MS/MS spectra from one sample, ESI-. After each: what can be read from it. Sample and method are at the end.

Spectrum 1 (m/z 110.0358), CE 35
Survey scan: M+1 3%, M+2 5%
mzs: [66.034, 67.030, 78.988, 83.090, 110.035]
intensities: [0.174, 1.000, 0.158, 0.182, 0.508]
ion: [null, "C3H3N2-", null, null, "C4H4N3O- precursor"]
Assignment: Likely formula C4H5N3O ([M-H]-, ion C4H4N3O-). Estimated probability 0.98. Retention 3.1 min.
Candidates for C4H5N3O [M-H]-, with the chance of each: 14% Cytosine, N=c1ccnc(O)[nH]1; 3% 1H-pyrazole-3-carboxamide, NC(=O)c1cc[nH]n1; 83% none of these

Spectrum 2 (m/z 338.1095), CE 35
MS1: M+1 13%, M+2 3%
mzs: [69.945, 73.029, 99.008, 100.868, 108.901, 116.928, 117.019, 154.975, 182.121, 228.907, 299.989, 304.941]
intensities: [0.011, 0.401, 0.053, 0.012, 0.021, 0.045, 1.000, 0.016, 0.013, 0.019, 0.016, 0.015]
ion: [null, "C3H5O2-", "C4H3O3-", null, null, null, "C4H5O4-", null, null, null, null, null]
Assignment: Best ion formula, uncertain: C12H20NO10-. Estimated probability 0.58. Retention 4.3 min.

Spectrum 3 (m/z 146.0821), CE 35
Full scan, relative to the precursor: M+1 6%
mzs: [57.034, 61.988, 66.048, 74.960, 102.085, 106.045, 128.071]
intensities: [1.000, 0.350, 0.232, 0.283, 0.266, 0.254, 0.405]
ion: ["C3H5O-", null, null, null, null, null, "C6H10NO2-"]
Assignment: Best ion formula, uncertain: C6H12NO3-. Estimated probability 0.85. Retention 5.5 min.

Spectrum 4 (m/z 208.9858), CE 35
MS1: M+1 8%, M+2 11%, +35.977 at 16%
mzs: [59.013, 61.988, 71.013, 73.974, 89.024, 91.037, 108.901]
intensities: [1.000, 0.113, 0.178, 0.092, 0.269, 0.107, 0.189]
ion: ["C2H3O2-", null, "C3H3O2-", null, "C3H5O3-", null, null]
Assignment: Composition C6H6ClO6-; not identified further. Class: Carboxylic acids and derivatives. Another ion of the same compound would help confirm this. Estimated probability 0.92. Retention 3.1 min.

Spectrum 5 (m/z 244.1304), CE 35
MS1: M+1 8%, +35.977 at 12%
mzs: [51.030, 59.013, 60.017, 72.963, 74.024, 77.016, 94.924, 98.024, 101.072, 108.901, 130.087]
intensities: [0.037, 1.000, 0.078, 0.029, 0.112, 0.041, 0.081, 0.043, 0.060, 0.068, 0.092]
ion: [null, "C2H3O2-", null, null, "C2H4NO2-", null, null, "C4H4NO2-", "C4H9N2O-", null, "C6H12NO2-"]
Assignment: Composition C10H18N3O4-; not identified further. Estimated probability 0.99. Retention 3.1 min.

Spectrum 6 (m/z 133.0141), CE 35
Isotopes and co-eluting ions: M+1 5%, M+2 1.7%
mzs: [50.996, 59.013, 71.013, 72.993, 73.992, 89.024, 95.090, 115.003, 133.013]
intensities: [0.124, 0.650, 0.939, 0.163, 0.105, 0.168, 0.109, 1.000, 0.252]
ion: [null, "C2H3O2- acetate or sugar cross-ring ion", "C3H3O2-", "C2HO3-", null, "C3H5O3-", null, "C4H3O4-", "C4H5O5- precursor"]
Assignment: Level 2: Malic acid | C4H6O5 | [M-H]- | O=C(O)CC(O)C(=O)O. Compound class: Organic acids and derivatives / Hydroxy acids and derivatives. Retention 8.0 min.

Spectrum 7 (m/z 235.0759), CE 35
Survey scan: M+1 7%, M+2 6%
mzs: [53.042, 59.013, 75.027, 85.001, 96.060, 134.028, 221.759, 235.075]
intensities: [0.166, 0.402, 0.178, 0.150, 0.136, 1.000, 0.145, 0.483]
ion: [null, "C2H3O2-", "C3H7S-", null, null, "C4H8NO2S-", null, "C8H15N2O4S- precursor"]
Assignment: Likely formula C8H16N2O4S ([M-H]-, ion C8H15N2O4S-). Class: Carboxylic acids and derivatives. Estimated probability 0.94. Retention 6.8 min.
Candidates for C8H16N2O4S [M-H]-, with the chance of each: 15% homolanthionine, NC(CCSCCC(N)C(=O)O)C(=O)O; 85% none of these

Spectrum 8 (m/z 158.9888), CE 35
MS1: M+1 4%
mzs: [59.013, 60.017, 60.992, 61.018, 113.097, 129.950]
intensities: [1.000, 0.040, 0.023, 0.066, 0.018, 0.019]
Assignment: No confident match or formula. Retention 13.4 min.

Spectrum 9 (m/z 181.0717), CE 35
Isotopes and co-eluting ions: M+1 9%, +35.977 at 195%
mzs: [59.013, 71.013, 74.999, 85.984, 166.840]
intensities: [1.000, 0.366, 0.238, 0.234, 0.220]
ion: ["C2H3O2-", "C3H3O2-", null, null, null]
Assignment: Likely formula C6H14O6 ([M-H]-, ion C6H13O6-). Class: Organooxygen compounds. Estimated probability 0.98. Retention 5.4 min.
Candidates, with the chance of each: 32% Mannitol, OCC(O)C(O)C(O)C(O)CO as [M-H]-; 5% 2-Methylerythritol, CC(O)(CO)C(O)CO as [M+HCOO]-; 4% 3-(hydroxymethyl)pentane-1,2,3,4,5-pentol, OCC(O)C(O)(CO)C(O)CO as [M-H]-; 59% none of these

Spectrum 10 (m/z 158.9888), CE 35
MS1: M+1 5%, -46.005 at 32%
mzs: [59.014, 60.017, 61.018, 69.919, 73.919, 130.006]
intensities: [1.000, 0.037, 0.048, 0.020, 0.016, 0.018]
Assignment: No confident match or formula. Retention 4.2 min.

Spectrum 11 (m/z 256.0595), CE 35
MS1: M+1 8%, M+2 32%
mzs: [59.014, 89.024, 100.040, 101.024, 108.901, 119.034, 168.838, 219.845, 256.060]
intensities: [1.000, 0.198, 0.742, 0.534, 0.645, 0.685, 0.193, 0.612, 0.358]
ion: ["C2H3O2-", "C3H5O3-", "C4H6NO2-", "C4H5O3-", null, "C4H7O4-", null, null, "C8H15ClNO6- precursor"]
Assignment: Likely formula C8H15NO6 ([M+Cl]-, ion C8H15ClNO6-). Class: Organooxygen compounds. Estimated probability 0.98. Retention 4.7 min.
Candidates for C8H15NO6 [M+Cl]-, with the chance of each: 30% N-acetylglucosamine, CC(=O)NC1C(O)OC(CO)C(O)C1O; 9% N-Acetyl-D-Mannosamine, CC(=O)NC(C=O)C(O)C(O)C(O)CO; 61% none of these

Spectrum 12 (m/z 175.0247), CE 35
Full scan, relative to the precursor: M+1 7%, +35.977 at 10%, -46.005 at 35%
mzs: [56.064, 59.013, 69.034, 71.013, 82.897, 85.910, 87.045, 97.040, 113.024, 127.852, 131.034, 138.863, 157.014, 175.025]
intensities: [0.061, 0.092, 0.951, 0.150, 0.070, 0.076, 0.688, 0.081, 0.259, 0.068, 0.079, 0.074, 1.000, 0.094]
ion: [null, "C2H3O2- acetate or sugar cross-ring ion", "C4H5O-", "C3H3O2-", null, null, "C4H7O2-", null, "C5H5O3-", null, "C5H7O4-", null, "C6H5O5-", "C6H7O6- precursor"]
Assignment: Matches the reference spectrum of Tricarballylic acid. Formula C6H8O6, ion [M-H]-, structure O=C(O)CC(CC(=O)O)C(=O)O. Belongs to Organic acids and derivatives > Carboxylic acids and derivatives. Retention 6.1 min.

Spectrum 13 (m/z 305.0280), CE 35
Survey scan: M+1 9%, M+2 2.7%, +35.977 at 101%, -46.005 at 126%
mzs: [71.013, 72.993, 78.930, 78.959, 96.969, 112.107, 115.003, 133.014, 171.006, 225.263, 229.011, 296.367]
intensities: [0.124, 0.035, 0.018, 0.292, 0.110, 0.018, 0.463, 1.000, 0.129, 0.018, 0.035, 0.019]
ion: ["C3H3O2-", null, null, "O3P-", "H2O4P-", null, "C4H3O4-", "C4H5O5-", "C3H8O6P-", null, null, null]
Assignment: Best ion formula, uncertain: C7H14O11P-. Estimated probability 0.50. Retention 6.2 min.

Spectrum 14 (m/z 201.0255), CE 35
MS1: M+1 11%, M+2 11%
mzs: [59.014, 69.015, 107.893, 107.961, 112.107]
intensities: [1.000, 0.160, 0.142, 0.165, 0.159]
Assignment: No confident match or formula. Retention 10.8 min.

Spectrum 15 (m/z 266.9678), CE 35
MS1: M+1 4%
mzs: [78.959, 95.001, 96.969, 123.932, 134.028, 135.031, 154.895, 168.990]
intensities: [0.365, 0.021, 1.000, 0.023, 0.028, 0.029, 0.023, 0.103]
ion: ["O3P-", null, "H2O4P-", null, null, null, null, "C3H6O6P-"]
Assignment: Likely formula C3H10O10P2 ([M-H]-, ion C3H9O10P2-). Estimated probability 0.90. Retention 6.4 min.
Candidates for C3H10O10P2 [M-H]-, with the chance of each: 24% (1,2-dihydroxy-3-phosphonooxypropyl) dihydrogen phosphate, O=P(O)(O)OCC(O)C(O)OP(=O)(O)O; 7% O=P(O)(O)OCC(O)(O)COP(=O)(O)O (in silico); 69% none of these

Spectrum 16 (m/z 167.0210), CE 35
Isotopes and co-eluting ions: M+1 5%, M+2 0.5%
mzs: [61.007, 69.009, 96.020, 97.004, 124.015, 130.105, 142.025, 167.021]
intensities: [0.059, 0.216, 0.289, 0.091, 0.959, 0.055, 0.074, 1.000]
ion: [null, "C2HN2O-", "C3H2N3O-", "C3HN2O2-", "C4H2N3O2-", null, null, "C5H3N4O3- precursor"]
Assignment: Uric acid, C5H4N4O3, [M-H]-, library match (level 2). SMILES c1(=O)[nH]c(=O)[nH]c2[nH]c(=O)[nH]c12. (Organoheterocyclic compounds > Imidazopyrimidines). Retention 4.1 min.

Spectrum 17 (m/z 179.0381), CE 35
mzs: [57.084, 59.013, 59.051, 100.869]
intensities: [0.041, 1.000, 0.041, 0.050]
ion: [null, "C2H3O2-", "C3H7O-", null]
Assignment: Likely formula C6H12O4S ([M-H]-, ion C6H11O4S-). Estimated probability 0.90. Retention 21.3 min.

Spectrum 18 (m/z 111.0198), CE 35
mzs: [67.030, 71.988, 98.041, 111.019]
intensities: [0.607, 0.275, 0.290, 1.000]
ion: ["C3H3N2-", null, null, "C4H3N2O2- precursor"]
Assignment: Composition C4H3N2O2-; not identified further. Estimated probability 0.96. Retention 3.1 min.

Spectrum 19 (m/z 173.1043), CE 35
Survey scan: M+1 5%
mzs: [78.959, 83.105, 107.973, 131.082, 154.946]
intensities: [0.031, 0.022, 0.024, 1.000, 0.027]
ion: [null, null, null, "C5H11N2O2-", null]
Assignment: Likely formula C6H14N4O2 ([M-H]-, ion C6H13N4O2-). Estimated probability 0.97. Retention 8.7 min.
Candidates for C6H14N4O2 [M-H]-, with the chance of each: 13% Arginine, NC(N)=NCCCC(N)C(=O)O; 87% none of these

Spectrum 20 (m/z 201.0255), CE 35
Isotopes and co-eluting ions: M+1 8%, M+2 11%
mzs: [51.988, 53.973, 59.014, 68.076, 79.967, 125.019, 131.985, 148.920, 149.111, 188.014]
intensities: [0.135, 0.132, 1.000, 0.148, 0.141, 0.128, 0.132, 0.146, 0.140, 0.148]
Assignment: Not annotated. Retention 18.3 min.

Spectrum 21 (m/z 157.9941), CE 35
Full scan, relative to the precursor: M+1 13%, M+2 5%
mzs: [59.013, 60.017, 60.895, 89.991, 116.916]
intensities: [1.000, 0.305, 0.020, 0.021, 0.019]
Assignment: No annotation. Retention 17.7 min.

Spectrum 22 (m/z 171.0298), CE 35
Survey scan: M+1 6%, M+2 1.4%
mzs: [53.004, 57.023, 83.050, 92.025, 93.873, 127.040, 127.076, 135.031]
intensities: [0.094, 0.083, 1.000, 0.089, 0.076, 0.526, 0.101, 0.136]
ion: ["C3HO-", null, "C5H7O-", null, null, "C6H7O3-", null, null]
Assignment: Likely formula C7H8O5 ([M-H]-, ion C7H7O5-). Estimated probability 0.95. Retention 3.1 min.
Candidates for C7H8O5 [M-H]-, with the chance of each: 13% 2-oxohept-4-enedioate, O=C(O)CC=CCC(=O)C(=O)O; 9% 2-methylidene-3-oxohexanedioic acid, C=C(C(=O)O)C(=O)CCC(=O)O; 78% none of these

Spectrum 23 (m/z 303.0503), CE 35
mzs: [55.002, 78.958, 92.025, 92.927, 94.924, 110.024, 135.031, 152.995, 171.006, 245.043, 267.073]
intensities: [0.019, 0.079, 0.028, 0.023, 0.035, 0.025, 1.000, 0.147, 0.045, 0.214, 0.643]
ion: [null, "CClO2-", null, null, null, null, "C5H3N4O-", "C4H6ClO4-", "C4H8ClO5-", null, "C10H11N4O5-"]
Assignment: Likely formula C10H12N4O5 ([M+Cl]-, ion C10H12ClN4O5-). Estimated probability 1.00. Retention 5.0 min.
Candidates for C10H12N4O5 [M+Cl]-, with the chance of each: 21% Inosine, O=c1nc[nH]c2c1ncn2C1OC(CO)C(O)C1O; 6% Allopurinol riboside, OCC1OC(n2ncc3c(O)ncnc32)C(O)C1O; 73% none of these

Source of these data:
Source: Vibrio cholerae
Mass spectrometer: Thermo Fusion Orbitrap
Study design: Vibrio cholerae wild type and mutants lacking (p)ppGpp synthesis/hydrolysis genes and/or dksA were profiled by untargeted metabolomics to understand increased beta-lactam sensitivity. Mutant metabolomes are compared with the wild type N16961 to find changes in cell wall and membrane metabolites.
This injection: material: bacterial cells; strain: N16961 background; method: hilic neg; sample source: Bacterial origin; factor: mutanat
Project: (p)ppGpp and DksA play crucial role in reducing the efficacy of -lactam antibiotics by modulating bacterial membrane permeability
